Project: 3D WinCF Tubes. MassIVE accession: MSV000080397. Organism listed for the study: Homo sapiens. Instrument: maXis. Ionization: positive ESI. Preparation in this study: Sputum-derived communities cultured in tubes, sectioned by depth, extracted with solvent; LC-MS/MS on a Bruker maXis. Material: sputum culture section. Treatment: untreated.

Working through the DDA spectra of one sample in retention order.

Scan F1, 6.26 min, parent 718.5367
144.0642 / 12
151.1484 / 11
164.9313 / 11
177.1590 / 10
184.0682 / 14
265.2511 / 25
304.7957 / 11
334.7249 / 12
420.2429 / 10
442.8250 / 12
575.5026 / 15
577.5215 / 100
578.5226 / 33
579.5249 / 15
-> The ion is C39H77NO8P+. Class: Glycerophospholipids. (p = 0.99).
Peaks:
  144.0642: C6H10NO3+
  151.1484: C11H19+
  265.2511: C18H33O+
  575.5026: C37H67O4+ (C2H10NO4P lost)
  577.5215: C37H69O4+ (C2H8NO4P lost)

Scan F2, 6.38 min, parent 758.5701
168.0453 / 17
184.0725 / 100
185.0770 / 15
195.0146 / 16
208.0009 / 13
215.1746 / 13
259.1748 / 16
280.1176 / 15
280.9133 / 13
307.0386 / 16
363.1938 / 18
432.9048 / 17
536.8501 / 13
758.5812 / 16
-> [M+H]+ of PC 34:2, C42H80NO8P (rule-based lipid annotation). Only the total of carbons and double bonds is known.
Peaks:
  280.1176: C14H18NO5+

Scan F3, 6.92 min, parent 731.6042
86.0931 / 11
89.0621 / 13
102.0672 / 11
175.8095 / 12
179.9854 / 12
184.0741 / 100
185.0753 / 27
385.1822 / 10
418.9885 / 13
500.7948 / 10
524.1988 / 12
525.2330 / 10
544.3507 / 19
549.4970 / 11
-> Level 3: SM 36:1;O2 | C41H83N2O6P | [M+H]+.

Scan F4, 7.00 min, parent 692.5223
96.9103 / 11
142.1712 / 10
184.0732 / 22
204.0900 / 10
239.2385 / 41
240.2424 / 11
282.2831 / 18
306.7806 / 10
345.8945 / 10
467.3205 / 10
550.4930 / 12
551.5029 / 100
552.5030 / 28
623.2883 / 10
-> The ion is C37H75NO8P+. Class: Glycerophospholipids. (p = 1.00).
Peaks:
  550.4930: C31H69NO4P+ (C6H6O4 lost)
  551.5029: C35H67O4+ (C2H8NO4P lost)

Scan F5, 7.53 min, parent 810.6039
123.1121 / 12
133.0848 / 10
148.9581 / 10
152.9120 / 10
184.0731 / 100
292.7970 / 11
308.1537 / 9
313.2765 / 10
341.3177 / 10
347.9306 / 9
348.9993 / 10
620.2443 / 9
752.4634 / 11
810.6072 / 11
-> phosphatidylcholine; PC 38:4; C46H84NO8P; [M+H]+.
Peaks:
  341.3177: C25H41+
  810.6072: precursor

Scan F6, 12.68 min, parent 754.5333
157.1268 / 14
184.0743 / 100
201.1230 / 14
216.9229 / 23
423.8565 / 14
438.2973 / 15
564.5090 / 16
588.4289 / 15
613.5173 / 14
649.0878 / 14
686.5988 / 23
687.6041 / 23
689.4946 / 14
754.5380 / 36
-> Formula only (level 4): ion C42H77NO8P+; adduct uncertain.
Peaks:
  438.2973: C21H45NO6P+
  613.5173: C40H69O4+ (C2H8NO4P lost)
  754.5380: precursor

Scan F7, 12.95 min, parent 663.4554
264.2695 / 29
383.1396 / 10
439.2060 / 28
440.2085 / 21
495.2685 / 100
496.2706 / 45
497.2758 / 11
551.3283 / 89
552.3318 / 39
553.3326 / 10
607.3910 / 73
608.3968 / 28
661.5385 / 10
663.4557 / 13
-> [M+H]+ of C42H63O4P. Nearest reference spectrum Tris(2,4-di-tert-butylphenyl)phosphate, CC(C)(C)c1ccc(OP(=O)(Oc2ccc(C(C)(C)C)cc2C(C)(C)C)Oc2ccc(C(C)(C)C)cc2C(C)(C)C)c(C(C)(C)C)c1; the fit is partial, so an isomer is as likely.
Peaks:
  383.1396: C22H24O4P+
  495.2685: C30H40O4P+ (C12H24 lost)
  551.3283: C34H48O4P+ (C8H16 lost)
  607.3910: C38H56O4P+ (C4H8 lost)
  663.4557: precursor
